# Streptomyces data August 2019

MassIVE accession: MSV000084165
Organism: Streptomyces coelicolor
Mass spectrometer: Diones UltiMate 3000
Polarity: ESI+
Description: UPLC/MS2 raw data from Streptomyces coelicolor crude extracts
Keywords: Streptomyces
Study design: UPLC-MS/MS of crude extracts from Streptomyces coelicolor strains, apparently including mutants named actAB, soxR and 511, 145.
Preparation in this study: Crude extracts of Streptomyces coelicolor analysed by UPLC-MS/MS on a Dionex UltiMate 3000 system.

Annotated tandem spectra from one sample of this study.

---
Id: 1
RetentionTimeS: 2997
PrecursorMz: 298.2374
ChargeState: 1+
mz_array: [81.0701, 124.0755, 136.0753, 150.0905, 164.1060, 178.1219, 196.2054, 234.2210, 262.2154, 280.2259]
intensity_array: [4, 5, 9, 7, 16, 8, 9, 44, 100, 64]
label: [null, "C7H10NO+", "C8H10NO+", "C9H12NO+", null, null, "C13H26N+", "C16H28N+ (CH2O2 + H2O lost)", "C17H28NO+ (2 H2O lost)", "C17H30NO2+ (H2O lost)"]
Result: Likely formula C17H31NO3 ([M+H]+, ion C17H32NO3+). Estimated probability 0.77.

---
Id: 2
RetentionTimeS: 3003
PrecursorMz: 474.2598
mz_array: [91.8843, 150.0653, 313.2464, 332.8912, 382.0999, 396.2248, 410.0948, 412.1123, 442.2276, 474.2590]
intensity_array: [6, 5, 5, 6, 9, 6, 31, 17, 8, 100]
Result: Not annotated.

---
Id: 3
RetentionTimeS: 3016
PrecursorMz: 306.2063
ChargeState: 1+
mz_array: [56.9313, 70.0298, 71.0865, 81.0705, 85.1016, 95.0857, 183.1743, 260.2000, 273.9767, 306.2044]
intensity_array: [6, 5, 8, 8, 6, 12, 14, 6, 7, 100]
label: [null, null, null, "C6H9+", "C6H13+", "C7H11+", "C12H23O+", "C17H26NO+ (CH2O2 lost)", null, "precursor"]
Result: Likely formula C18H27NO3 ([M+H]+, ion C18H28NO3+). Estimated probability 0.94.
Chance of each structure for C18H27NO3 [M+H]+: 8% CCCCCCCCCCCC(=O)NC1=CC(=O)C=CC1=O (in silico); 3% CCCCCCCCCCCC(=O)c1ccc(C(=O)O)nc1 (in silico); 89% other
